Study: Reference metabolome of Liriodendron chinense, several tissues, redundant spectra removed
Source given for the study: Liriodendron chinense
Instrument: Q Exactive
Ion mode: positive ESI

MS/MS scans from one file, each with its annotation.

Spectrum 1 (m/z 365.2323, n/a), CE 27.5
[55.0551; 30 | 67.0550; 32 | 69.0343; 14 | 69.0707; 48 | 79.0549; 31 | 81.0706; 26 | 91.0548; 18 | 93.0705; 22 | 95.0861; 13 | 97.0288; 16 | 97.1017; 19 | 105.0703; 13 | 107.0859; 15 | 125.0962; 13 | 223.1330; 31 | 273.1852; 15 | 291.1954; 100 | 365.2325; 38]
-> Composition C21H33O5+; not identified further. Estimated probability 0.99.
Fragment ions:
- 55.0551 = C4H7+
- 67.0550 = C5H7+
- 69.0343 = C4H5O+
- 69.0707 = C5H9+
- 79.0549 = C6H7+
- 81.0706 = C6H9+
- 91.0548 = C7H7+
- 93.0705 = C7H9+
- 95.0861 = C7H11+
- 97.0288 = C5H5O2+
- 97.1017 = C7H13+
- 105.0703 = C8H9+
- 107.0859 = C8H11+
- 125.0962 = C8H13O+
- 223.1330 = C13H19O3+
- 273.1852 = C18H25O2+ (loss of C3H8O3)
- 291.1954 = C18H27O3+ (loss of C3H6O2)
- 365.2325 = precursor

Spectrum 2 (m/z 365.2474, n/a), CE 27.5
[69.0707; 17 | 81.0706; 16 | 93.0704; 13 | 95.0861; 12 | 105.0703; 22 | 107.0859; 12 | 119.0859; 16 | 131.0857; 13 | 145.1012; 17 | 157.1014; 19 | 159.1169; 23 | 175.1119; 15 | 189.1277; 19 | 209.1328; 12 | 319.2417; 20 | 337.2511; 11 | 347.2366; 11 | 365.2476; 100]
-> Composition C25H33O2+; not identified further. Estimated probability 0.98.
Fragment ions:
- 69.0707 = C5H9+
- 81.0706 = C6H9+
- 93.0704 = C7H9+
- 95.0861 = C7H11+
- 105.0703 = C8H9+
- 107.0859 = C8H11+
- 119.0859 = C9H11+
- 131.0857 = C10H11+
- 145.1012 = C11H13+
- 157.1014 = C12H13+
- 159.1169 = C12H15+
- 175.1119 = C12H15O+
- 189.1277 = C13H17O+
- 209.1328 = C16H17+
- 319.2417 = C24H31+ (loss of CH2O2)
- 347.2366 = C25H31O+ (loss of H2O)
- 365.2476 = precursor

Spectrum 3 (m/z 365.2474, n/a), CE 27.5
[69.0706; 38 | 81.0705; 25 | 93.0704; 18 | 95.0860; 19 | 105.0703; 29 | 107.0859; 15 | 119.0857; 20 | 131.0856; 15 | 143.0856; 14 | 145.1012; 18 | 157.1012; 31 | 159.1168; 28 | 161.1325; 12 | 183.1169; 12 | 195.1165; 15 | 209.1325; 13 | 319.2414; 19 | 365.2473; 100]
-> Composition C25H33O2+; not identified further. Estimated probability 0.98.
Fragment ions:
- 69.0706 = C5H9+
- 81.0705 = C6H9+
- 93.0704 = C7H9+
- 95.0860 = C7H11+
- 105.0703 = C8H9+
- 107.0859 = C8H11+
- 119.0857 = C9H11+
- 131.0856 = C10H11+
- 143.0856 = C11H11+
- 145.1012 = C11H13+
- 157.1012 = C12H13+
- 159.1168 = C12H15+
- 161.1325 = C12H17+
- 183.1169 = C14H15+
- 195.1165 = C15H15+
- 209.1325 = C16H17+
- 319.2414 = C24H31+ (loss of CH2O2)
- 365.2473 = precursor

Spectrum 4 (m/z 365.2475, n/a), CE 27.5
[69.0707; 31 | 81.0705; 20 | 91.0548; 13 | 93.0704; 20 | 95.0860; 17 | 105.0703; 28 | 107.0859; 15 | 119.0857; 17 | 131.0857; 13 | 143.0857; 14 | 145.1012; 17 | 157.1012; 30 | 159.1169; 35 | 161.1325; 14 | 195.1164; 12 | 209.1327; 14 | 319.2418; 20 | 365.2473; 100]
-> Composition C25H33O2+; not identified further. Estimated probability 0.98.
Fragment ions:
- 69.0707 = C5H9+
- 81.0705 = C6H9+
- 91.0548 = C7H7+
- 93.0704 = C7H9+
- 95.0860 = C7H11+
- 105.0703 = C8H9+
- 107.0859 = C8H11+
- 119.0857 = C9H11+
- 131.0857 = C10H11+
- 143.0857 = C11H11+
- 145.1012 = C11H13+
- 157.1012 = C12H13+
- 159.1169 = C12H15+
- 161.1325 = C12H17+
- 195.1164 = C15H15+
- 209.1327 = C16H17+
- 319.2418 = C24H31+ (loss of CH2O2)
- 365.2473 = precursor

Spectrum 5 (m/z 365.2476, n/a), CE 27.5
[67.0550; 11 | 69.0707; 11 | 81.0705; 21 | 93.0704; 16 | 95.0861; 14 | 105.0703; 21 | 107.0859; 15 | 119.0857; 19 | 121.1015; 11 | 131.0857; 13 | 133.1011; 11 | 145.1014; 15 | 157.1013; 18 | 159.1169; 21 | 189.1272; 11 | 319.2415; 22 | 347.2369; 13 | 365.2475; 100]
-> Composition C25H33O2+; not identified further. Estimated probability 0.98.
Fragment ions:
- 67.0550 = C5H7+
- 69.0707 = C5H9+
- 81.0705 = C6H9+
- 93.0704 = C7H9+
- 95.0861 = C7H11+
- 105.0703 = C8H9+
- 107.0859 = C8H11+
- 119.0857 = C9H11+
- 121.1015 = C9H13+
- 131.0857 = C10H11+
- 133.1011 = C10H13+
- 145.1014 = C11H13+
- 157.1013 = C12H13+
- 159.1169 = C12H15+
- 189.1272 = C13H17O+
- 319.2415 = C24H31+ (loss of CH2O2)
- 347.2369 = C25H31O+ (loss of H2O)
- 365.2475 = precursor

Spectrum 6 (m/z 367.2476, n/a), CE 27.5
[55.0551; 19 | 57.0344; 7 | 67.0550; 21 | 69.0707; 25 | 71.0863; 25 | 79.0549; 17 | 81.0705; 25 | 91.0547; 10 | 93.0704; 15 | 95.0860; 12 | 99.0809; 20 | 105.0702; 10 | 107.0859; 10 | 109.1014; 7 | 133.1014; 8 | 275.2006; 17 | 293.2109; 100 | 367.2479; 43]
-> Composition C21H35O5+; not identified further. Estimated probability 0.96.
Fragment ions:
- 55.0551 = C4H7+
- 57.0344 = C3H5O+
- 67.0550 = C5H7+
- 69.0707 = C5H9+
- 71.0863 = C5H11+
- 79.0549 = C6H7+
- 81.0705 = C6H9+
- 91.0547 = C7H7+
- 93.0704 = C7H9+
- 95.0860 = C7H11+
- 99.0809 = C6H11O+
- 105.0702 = C8H9+
- 107.0859 = C8H11+
- 109.1014 = C8H13+
- 133.1014 = C10H13+
- 275.2006 = C18H27O2+ (loss of C3H8O3)
- 293.2109 = C18H29O3+ (loss of C3H6O2)
- 367.2479 = precursor

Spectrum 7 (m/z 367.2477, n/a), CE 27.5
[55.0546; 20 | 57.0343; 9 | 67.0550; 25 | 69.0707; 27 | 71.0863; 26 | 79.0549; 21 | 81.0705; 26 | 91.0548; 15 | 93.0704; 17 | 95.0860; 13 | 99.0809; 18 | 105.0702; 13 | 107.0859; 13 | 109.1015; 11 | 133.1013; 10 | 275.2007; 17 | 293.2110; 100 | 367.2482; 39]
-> Composition C21H35O5+; not identified further. Estimated probability 0.96.
Fragment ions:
- 55.0546 = C4H7+
- 57.0343 = C3H5O+
- 67.0550 = C5H7+
- 69.0707 = C5H9+
- 71.0863 = C5H11+
- 79.0549 = C6H7+
- 81.0705 = C6H9+
- 91.0548 = C7H7+
- 93.0704 = C7H9+
- 95.0860 = C7H11+
- 99.0809 = C6H11O+
- 105.0702 = C8H9+
- 107.0859 = C8H11+
- 109.1015 = C8H13+
- 133.1013 = C10H13+
- 275.2007 = C18H27O2+ (loss of C3H8O3)
- 293.2110 = C18H29O3+ (loss of C3H6O2)
- 367.2482 = precursor

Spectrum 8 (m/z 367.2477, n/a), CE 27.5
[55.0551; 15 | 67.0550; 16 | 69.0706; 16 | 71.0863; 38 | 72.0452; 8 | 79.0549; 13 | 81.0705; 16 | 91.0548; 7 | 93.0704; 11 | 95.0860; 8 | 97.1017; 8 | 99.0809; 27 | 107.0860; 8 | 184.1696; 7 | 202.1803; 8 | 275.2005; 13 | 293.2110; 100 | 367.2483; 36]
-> Composition C21H35O5+; not identified further. Estimated probability 0.96.
Fragment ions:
- 55.0551 = C4H7+
- 67.0550 = C5H7+
- 69.0706 = C5H9+
- 71.0863 = C5H11+
- 79.0549 = C6H7+
- 81.0705 = C6H9+
- 91.0548 = C7H7+
- 93.0704 = C7H9+
- 95.0860 = C7H11+
- 97.1017 = C7H13+
- 99.0809 = C6H11O+
- 107.0860 = C8H11+
- 275.2005 = C18H27O2+ (loss of C3H8O3)
- 293.2110 = C18H29O3+ (loss of C3H6O2)
- 367.2483 = precursor

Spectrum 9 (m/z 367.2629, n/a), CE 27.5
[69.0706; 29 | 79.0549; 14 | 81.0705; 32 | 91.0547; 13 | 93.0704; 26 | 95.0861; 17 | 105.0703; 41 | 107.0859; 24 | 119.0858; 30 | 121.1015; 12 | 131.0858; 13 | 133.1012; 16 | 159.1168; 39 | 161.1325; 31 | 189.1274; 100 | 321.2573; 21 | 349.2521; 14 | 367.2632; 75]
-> Composition C25H35O2+; not identified further. Estimated probability 1.00.
Fragment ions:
- 69.0706 = C5H9+
- 79.0549 = C6H7+
- 81.0705 = C6H9+
- 91.0547 = C7H7+
- 93.0704 = C7H9+
- 95.0861 = C7H11+
- 105.0703 = C8H9+
- 107.0859 = C8H11+
- 119.0858 = C9H11+
- 121.1015 = C9H13+
- 131.0858 = C10H11+
- 133.1012 = C10H13+
- 159.1168 = C12H15+
- 161.1325 = C12H17+
- 189.1274 = C13H17O+
- 321.2573 = C24H33+ (loss of CH2O2)
- 349.2521 = C25H33O+ (loss of H2O)
- 367.2632 = precursor

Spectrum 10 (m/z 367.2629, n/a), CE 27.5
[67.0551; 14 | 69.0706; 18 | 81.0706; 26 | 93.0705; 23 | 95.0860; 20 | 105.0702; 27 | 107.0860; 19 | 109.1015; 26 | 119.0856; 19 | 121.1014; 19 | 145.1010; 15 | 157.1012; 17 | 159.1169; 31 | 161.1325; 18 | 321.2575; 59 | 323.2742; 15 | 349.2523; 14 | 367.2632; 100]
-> Composition C25H35O2+; not identified further. Estimated probability 1.00.
Fragment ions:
- 67.0551 = C5H7+
- 69.0706 = C5H9+
- 81.0706 = C6H9+
- 93.0705 = C7H9+
- 95.0860 = C7H11+
- 105.0702 = C8H9+
- 107.0860 = C8H11+
- 109.1015 = C8H13+
- 119.0856 = C9H11+
- 121.1014 = C9H13+
- 145.1010 = C11H13+
- 157.1012 = C12H13+
- 159.1169 = C12H15+
- 161.1325 = C12H17+
- 321.2575 = C24H33+ (loss of CH2O2)
- 323.2742 = C24H35+ (loss of CO2)
- 349.2523 = C25H33O+ (loss of H2O)
- 367.2632 = precursor

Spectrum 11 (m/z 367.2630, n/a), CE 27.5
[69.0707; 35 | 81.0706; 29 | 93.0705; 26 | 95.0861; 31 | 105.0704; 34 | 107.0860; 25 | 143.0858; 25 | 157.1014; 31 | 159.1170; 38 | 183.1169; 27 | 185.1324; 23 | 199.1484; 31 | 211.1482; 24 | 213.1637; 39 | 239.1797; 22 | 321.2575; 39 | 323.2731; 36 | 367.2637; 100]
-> Composition C25H35O2+; not identified further. Estimated probability 1.00.
Fragment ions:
- 69.0707 = C5H9+
- 81.0706 = C6H9+
- 93.0705 = C7H9+
- 95.0861 = C7H11+
- 105.0704 = C8H9+
- 107.0860 = C8H11+
- 143.0858 = C11H11+
- 157.1014 = C12H13+
- 159.1170 = C12H15+
- 183.1169 = C14H15+
- 185.1324 = C14H17+
- 199.1484 = C15H19+
- 211.1482 = C16H19+
- 213.1637 = C16H21+
- 239.1797 = C18H23+
- 321.2575 = C24H33+ (loss of CH2O2)
- 323.2731 = C24H35+ (loss of CO2)
- 367.2637 = precursor

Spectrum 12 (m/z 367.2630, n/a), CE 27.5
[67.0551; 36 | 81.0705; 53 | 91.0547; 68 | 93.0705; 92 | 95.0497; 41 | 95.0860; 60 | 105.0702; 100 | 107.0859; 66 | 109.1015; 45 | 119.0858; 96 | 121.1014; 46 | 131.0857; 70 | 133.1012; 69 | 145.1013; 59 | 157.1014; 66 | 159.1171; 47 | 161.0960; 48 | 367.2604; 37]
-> Composition C25H35O2+; not identified further. Estimated probability 0.99.
Fragment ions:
- 67.0551 = C5H7+
- 81.0705 = C6H9+
- 91.0547 = C7H7+
- 93.0705 = C7H9+
- 95.0497 = C6H7O+
- 95.0860 = C7H11+
- 105.0702 = C8H9+
- 107.0859 = C8H11+
- 109.1015 = C8H13+
- 119.0858 = C9H11+
- 121.1014 = C9H13+
- 131.0857 = C10H11+
- 133.1012 = C10H13+
- 145.1013 = C11H13+
- 157.1014 = C12H13+
- 159.1171 = C12H15+
- 161.0960 = C11H13O+
- 367.2604 = precursor
Chance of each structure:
- 19% CC(C=O)=CC=CC=C(C)C=CC=C(C)C=CC1C(C)=CC(O)CC1(C)C as [M+H]+
- 8% CC(C=O)=CC=CC=C(C)C=CC=C(C)C=CC1(O)C(C)(C)CCCC1(C)O as [M+H-H2O]+
- 73% none of these

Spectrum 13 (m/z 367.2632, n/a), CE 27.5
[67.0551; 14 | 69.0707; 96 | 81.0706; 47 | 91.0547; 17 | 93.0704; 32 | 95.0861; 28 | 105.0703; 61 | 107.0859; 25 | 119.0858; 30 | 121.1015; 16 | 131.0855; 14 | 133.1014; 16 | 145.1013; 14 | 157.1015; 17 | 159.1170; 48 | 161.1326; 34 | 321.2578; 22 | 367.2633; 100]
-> Composition C25H35O2+; not identified further. Likely class: Prenol lipids. Estimated probability 1.00.
Fragment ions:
- 67.0551 = C5H7+
- 69.0707 = C5H9+
- 81.0706 = C6H9+
- 91.0547 = C7H7+
- 93.0704 = C7H9+
- 95.0861 = C7H11+
- 105.0703 = C8H9+
- 107.0859 = C8H11+
- 119.0858 = C9H11+
- 121.1015 = C9H13+
- 131.0855 = C10H11+
- 133.1014 = C10H13+
- 145.1013 = C11H13+
- 157.1015 = C12H13+
- 159.1170 = C12H15+
- 161.1326 = C12H17+
- 321.2578 = C24H33+ (loss of CH2O2)
- 367.2633 = precursor

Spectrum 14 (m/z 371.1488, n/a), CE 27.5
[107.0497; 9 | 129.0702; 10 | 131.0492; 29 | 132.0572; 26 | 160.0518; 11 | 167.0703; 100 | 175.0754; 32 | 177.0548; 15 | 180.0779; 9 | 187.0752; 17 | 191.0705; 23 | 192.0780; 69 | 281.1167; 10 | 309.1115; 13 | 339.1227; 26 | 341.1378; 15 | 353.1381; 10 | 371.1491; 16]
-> Composition C21H23O6+; not identified further. Estimated probability 0.99.
Fragment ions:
- 107.0497 = C7H7O+
- 129.0702 = C10H9+
- 131.0492 = C9H7O+
- 132.0572 = C9H8O+•
- 160.0518 = C10H8O2+•
- 167.0703 = C9H11O3+
- 175.0754 = C11H11O2+
- 177.0548 = C10H9O3+
- 187.0752 = C12H11O2+
- 191.0705 = C11H11O3+
- 192.0780 = C11H12O3+•
- 281.1167 = C18H17O3+ (loss of C3H6O3)
- 339.1227 = C20H19O5+ (loss of CH4O)
- 341.1378 = C20H21O5+ (loss of CH2O)
- 353.1381 = C21H21O5+ (loss of H2O)
- 371.1491 = precursor

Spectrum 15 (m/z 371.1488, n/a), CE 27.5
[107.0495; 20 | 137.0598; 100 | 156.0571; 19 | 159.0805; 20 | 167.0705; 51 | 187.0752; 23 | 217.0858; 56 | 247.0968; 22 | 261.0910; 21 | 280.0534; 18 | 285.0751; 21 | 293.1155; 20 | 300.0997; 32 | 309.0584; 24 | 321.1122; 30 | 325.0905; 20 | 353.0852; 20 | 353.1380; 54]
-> Composition C21H23O6+; not identified further. Estimated probability 0.99.
Fragment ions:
- 107.0495 = C7H7O+
- 137.0598 = C8H9O2+
- 156.0571 = C11H8O+•
- 159.0805 = C11H11O+
- 167.0705 = C9H11O3+
- 187.0752 = C12H11O2+
- 217.0858 = C13H13O3+
- 247.0968 = C14H15O4+
- 261.0910 = C18H13O2+
- 285.0751 = C16H13O5+ (loss of C5H10O)
- 300.0997 = C17H16O5+•
- 321.1122 = C20H17O4+ (loss of CH6O2)
- 353.1380 = C21H21O5+ (loss of H2O)

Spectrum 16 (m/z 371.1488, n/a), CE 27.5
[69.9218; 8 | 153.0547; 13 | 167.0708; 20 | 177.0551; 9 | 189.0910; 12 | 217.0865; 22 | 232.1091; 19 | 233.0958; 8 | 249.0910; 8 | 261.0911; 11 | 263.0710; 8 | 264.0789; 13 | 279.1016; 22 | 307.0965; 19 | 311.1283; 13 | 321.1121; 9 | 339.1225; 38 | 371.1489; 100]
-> Composition C21H23O6+; not identified further. Estimated probability 0.99.
Fragment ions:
- 153.0547 = C8H9O3+
- 167.0708 = C9H11O3+
- 177.0551 = C10H9O3+
- 189.0910 = C12H13O2+
- 217.0865 = C13H13O3+
- 232.1091 = C14H16O3+•
- 233.0958 = C17H13O+
- 249.0910 = C17H13O2+
- 261.0911 = C18H13O2+
- 264.0789 = C17H12O3+•
- 279.1016 = C18H15O3+ (loss of C3H8O3)
- 307.0965 = C19H15O4+ (loss of C2H8O2)
- 311.1283 = C19H19O4+ (loss of C2H4O2)
- 321.1121 = C20H17O4+ (loss of CH6O2)
- 339.1225 = C20H19O5+ (loss of CH4O)
- 371.1489 = precursor

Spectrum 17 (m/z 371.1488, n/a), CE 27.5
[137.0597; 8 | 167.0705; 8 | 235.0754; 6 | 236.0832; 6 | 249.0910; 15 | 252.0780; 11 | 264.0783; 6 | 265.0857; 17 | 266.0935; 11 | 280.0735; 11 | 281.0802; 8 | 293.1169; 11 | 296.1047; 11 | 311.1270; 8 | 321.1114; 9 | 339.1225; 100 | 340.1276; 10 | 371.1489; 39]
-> Composition C21H23O6+; not identified further. Estimated probability 0.94.
Fragment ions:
- 137.0597 = C8H9O2+
- 167.0705 = C9H11O3+
- 235.0754 = C16H11O2+
- 249.0910 = C17H13O2+
- 252.0780 = C16H12O3+•
- 265.0857 = C17H13O3+
- 266.0935 = C17H14O3+•
- 280.0735 = C17H12O4+•
- 281.0802 = C17H13O4+ (loss of C4H10O2)
- 293.1169 = C19H17O3+ (loss of C2H6O3)
- 296.1047 = C18H16O4+•
- 339.1225 = C20H19O5+ (loss of CH4O)
- 371.1489 = precursor

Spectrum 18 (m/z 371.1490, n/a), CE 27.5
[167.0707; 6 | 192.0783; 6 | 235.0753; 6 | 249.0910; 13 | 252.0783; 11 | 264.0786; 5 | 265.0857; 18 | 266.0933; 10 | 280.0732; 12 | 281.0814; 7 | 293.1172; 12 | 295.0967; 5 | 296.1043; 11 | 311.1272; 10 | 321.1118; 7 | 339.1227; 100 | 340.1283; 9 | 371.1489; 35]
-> Composition C21H23O6+; not identified further. Estimated probability 0.94.
Fragment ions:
- 167.0707 = C9H11O3+
- 235.0753 = C16H11O2+
- 249.0910 = C17H13O2+
- 252.0783 = C16H12O3+•
- 265.0857 = C17H13O3+
- 266.0933 = C17H14O3+•
- 280.0732 = C17H12O4+•
- 281.0814 = C17H13O4+ (loss of C4H10O2)
- 293.1172 = C19H17O3+ (loss of C2H6O3)
- 295.0967 = C18H15O4+ (loss of C3H8O2)
- 296.1043 = C18H16O4+•
- 311.1272 = C19H19O4+ (loss of C2H4O2)
- 321.1118 = C20H17O4+ (loss of CH6O2)
- 339.1227 = C20H19O5+ (loss of CH4O)
- 371.1489 = precursor

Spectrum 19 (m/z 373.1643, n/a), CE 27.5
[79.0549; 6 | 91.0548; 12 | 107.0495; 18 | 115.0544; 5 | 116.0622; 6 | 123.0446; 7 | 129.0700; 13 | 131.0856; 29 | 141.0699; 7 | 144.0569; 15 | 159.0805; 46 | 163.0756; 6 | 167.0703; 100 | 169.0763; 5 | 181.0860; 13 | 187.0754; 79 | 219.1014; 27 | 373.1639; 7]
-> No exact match. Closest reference: Fragransin B2, COc1cc(C2OC(c3cc(OC)c(O)c(OC)c3)C(C)C2C)cc(OC)c1O ([M+H-H2O]+ 387.1802), shifted by -14.0157 (-CH2). That gives C21H25O6+. The link is tentative.
Fragment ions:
- 79.0549 = C6H7+
- 91.0548 = C7H7+
- 107.0495 = C7H7O+
- 115.0544 = C9H7+
- 123.0446 = C7H7O2+
- 129.0700 = C10H9+
- 131.0856 = C10H11+
- 141.0699 = C11H9+
- 144.0569 = C10H8O+•
- 159.0805 = C11H11O+
- 167.0703 = C9H11O3+
- 181.0860 = C10H13O3+
- 187.0754 = C12H11O2+
- 219.1014 = C13H15O3+
- 373.1639 = precursor

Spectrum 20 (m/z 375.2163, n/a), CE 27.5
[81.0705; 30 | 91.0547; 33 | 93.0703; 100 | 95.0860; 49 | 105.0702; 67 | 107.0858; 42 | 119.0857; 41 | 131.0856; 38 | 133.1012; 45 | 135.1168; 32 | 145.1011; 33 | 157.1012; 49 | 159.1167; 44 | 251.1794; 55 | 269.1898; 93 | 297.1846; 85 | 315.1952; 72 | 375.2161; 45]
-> Composition C22H31O5+; not identified further. Estimated probability 1.00.
Fragment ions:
- 81.0705 = C6H9+
- 91.0547 = C7H7+
- 93.0703 = C7H9+
- 95.0860 = C7H11+
- 105.0702 = C8H9+
- 107.0858 = C8H11+
- 119.0857 = C9H11+
- 131.0856 = C10H11+
- 133.1012 = C10H13+
- 135.1168 = C10H15+
- 145.1011 = C11H13+
- 157.1012 = C12H13+
- 159.1167 = C12H15+
- 251.1794 = C19H23+
- 269.1898 = C19H25O+
- 297.1846 = C20H25O2+ (loss of C2H6O3)
- 315.1952 = C20H27O3+ (loss of C2H4O2)
- 375.2161 = precursor

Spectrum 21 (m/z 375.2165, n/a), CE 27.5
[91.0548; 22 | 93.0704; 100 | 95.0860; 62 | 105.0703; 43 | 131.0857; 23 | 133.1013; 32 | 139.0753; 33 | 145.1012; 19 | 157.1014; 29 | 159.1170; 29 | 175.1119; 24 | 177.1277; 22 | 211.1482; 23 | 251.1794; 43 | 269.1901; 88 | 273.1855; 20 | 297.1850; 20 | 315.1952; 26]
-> Composition C22H31O5+; not identified further. Estimated probability 1.00.
Fragment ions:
- 91.0548 = C7H7+
- 93.0704 = C7H9+
- 95.0860 = C7H11+
- 105.0703 = C8H9+
- 131.0857 = C10H11+
- 133.1013 = C10H13+
- 139.0753 = C8H11O2+
- 145.1012 = C11H13+
- 157.1014 = C12H13+
- 159.1170 = C12H15+
- 175.1119 = C12H15O+
- 177.1277 = C12H17O+
- 211.1482 = C16H19+
- 251.1794 = C19H23+
- 269.1901 = C19H25O+
- 273.1855 = C18H25O2+
- 297.1850 = C20H25O2+ (loss of C2H6O3)
- 315.1952 = C20H27O3+ (loss of C2H4O2)

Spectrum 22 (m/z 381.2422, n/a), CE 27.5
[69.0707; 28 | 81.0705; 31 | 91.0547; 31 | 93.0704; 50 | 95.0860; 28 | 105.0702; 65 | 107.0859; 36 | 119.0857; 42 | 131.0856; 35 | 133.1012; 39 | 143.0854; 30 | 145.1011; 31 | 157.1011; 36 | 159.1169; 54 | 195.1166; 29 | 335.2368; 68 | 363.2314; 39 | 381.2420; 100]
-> Composition C25H33O3+; not identified further. Estimated probability 1.00.
Fragment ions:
- 69.0707 = C5H9+
- 81.0705 = C6H9+
- 91.0547 = C7H7+
- 93.0704 = C7H9+
- 95.0860 = C7H11+
- 105.0702 = C8H9+
- 107.0859 = C8H11+
- 119.0857 = C9H11+
- 131.0856 = C10H11+
- 133.1012 = C10H13+
- 143.0854 = C11H11+
- 145.1011 = C11H13+
- 157.1011 = C12H13+
- 159.1169 = C12H15+
- 195.1166 = C15H15+
- 335.2368 = C24H31O+ (loss of CH2O2)
- 363.2314 = C25H31O2+ (loss of H2O)
- 381.2420 = precursor

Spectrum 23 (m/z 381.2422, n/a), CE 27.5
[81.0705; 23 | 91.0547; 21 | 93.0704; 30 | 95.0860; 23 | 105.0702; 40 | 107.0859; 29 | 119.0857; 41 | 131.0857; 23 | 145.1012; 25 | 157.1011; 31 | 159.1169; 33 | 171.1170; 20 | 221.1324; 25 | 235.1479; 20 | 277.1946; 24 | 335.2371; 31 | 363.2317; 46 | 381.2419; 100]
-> Composition C25H33O3+; not identified further. Estimated probability 1.00.
Fragment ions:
- 81.0705 = C6H9+
- 91.0547 = C7H7+
- 93.0704 = C7H9+
- 95.0860 = C7H11+
- 105.0702 = C8H9+
- 107.0859 = C8H11+
- 119.0857 = C9H11+
- 131.0857 = C10H11+
- 145.1012 = C11H13+
- 157.1011 = C12H13+
- 159.1169 = C12H15+
- 171.1170 = C13H15+
- 221.1324 = C17H17+
- 235.1479 = C18H19+
- 277.1946 = C21H25+
- 335.2371 = C24H31O+ (loss of CH2O2)
- 363.2317 = C25H31O2+ (loss of H2O)
- 381.2419 = precursor

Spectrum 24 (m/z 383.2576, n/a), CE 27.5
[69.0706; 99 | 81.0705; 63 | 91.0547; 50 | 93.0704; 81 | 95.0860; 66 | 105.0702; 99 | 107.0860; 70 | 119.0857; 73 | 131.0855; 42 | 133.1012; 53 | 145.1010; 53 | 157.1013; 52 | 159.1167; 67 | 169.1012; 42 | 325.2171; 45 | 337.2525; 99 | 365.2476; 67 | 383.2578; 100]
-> Composition C25H35O3+; not identified further. Estimated probability 0.99.
Fragment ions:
- 69.0706 = C5H9+
- 81.0705 = C6H9+
- 91.0547 = C7H7+
- 93.0704 = C7H9+
- 95.0860 = C7H11+
- 105.0702 = C8H9+
- 107.0860 = C8H11+
- 119.0857 = C9H11+
- 131.0855 = C10H11+
- 133.1012 = C10H13+
- 145.1010 = C11H13+
- 157.1013 = C12H13+
- 159.1167 = C12H15+
- 169.1012 = C13H13+
- 325.2171 = C22H29O2+ (loss of C3H6O)
- 337.2525 = C24H33O+ (loss of CH2O2)
- 365.2476 = C25H33O2+ (loss of H2O)
- 383.2578 = precursor

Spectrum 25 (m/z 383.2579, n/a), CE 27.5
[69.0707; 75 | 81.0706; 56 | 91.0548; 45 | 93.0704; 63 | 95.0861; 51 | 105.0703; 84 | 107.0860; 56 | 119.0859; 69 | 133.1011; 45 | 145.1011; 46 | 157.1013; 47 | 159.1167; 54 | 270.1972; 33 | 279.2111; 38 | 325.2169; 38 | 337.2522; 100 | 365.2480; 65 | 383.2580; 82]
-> Composition C25H35O3+; not identified further. Estimated probability 0.99.
Fragment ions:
- 69.0707 = C5H9+
- 81.0706 = C6H9+
- 91.0548 = C7H7+
- 93.0704 = C7H9+
- 95.0861 = C7H11+
- 105.0703 = C8H9+
- 107.0860 = C8H11+
- 119.0859 = C9H11+
- 133.1011 = C10H13+
- 145.1011 = C11H13+
- 157.1013 = C12H13+
- 159.1167 = C12H15+
- 270.1972 = C19H26O+•
- 279.2111 = C21H27+
- 325.2169 = C22H29O2+ (loss of C3H6O)
- 337.2522 = C24H33O+ (loss of CH2O2)
- 365.2480 = C25H33O2+ (loss of H2O)
- 383.2580 = precursor

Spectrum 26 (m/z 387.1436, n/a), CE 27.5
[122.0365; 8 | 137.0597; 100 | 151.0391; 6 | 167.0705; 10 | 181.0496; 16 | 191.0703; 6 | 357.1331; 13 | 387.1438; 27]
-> Composition C21H23O7+; not identified further. Estimated probability 1.00.
Fragment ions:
- 137.0597 = C8H9O2+
- 151.0391 = C8H7O3+
- 167.0705 = C9H11O3+
- 181.0496 = C9H9O4+
- 191.0703 = C11H11O3+
- 357.1331 = C20H21O6+ (loss of CH2O)
- 387.1438 = precursor

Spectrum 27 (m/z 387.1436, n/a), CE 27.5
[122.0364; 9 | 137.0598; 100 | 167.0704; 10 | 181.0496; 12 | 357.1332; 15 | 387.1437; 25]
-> Composition C21H23O7+; not identified further. Estimated probability 1.00.
Fragment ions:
- 137.0598 = C8H9O2+
- 167.0704 = C9H11O3+
- 181.0496 = C9H9O4+
- 357.1332 = C20H21O6+ (loss of CH2O)
- 387.1437 = precursor

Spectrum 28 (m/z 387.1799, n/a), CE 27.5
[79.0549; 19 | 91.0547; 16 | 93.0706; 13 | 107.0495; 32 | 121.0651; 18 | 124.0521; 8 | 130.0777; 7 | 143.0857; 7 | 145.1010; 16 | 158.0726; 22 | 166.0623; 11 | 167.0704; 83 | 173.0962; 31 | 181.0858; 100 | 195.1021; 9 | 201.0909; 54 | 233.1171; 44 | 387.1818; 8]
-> Putatively Fragransin B2 (C22H28O7, [M+H-H2O]+): COc1cc(C2OC(c3cc(OC)c(O)c(OC)c3)C(C)C2C)cc(OC)c1O.
Fragment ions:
- 79.0549 = C6H7+
- 91.0547 = C7H7+ benzyl/tropylium
- 93.0706 = C7H9+
- 107.0495 = C7H7O+
- 121.0651 = C8H9O+
- 143.0857 = C11H11+
- 145.1010 = C11H13+
- 158.0726 = C11H10O+•
- 166.0623 = C9H10O3+•
- 167.0704 = C9H11O3+
- 173.0962 = C12H13O+
- 181.0858 = C10H13O3+
- 195.1021 = C11H15O3+
- 201.0909 = C13H13O2+
- 233.1171 = C14H17O3+
- 387.1818 = precursor

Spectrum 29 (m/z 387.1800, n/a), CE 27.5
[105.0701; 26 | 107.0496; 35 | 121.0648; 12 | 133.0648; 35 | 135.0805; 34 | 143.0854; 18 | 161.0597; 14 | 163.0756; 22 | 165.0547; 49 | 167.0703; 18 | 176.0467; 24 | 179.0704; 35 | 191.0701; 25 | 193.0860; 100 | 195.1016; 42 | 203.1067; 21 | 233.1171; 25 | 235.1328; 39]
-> Composition C22H27O6+; not identified further. Estimated probability 1.00.
Fragment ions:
- 105.0701 = C8H9+
- 107.0496 = C7H7O+
- 121.0648 = C8H9O+
- 133.0648 = C9H9O+
- 135.0805 = C9H11O+
- 143.0854 = C11H11+
- 161.0597 = C10H9O2+
- 163.0756 = C10H11O2+
- 165.0547 = C9H9O3+
- 167.0703 = C9H11O3+
- 176.0467 = C10H8O3+•
- 179.0704 = C10H11O3+
- 191.0701 = C11H11O3+
- 193.0860 = C11H13O3+
- 195.1016 = C11H15O3+
- 203.1067 = C13H15O2+
- 233.1171 = C14H17O3+
- 235.1328 = C14H19O3+
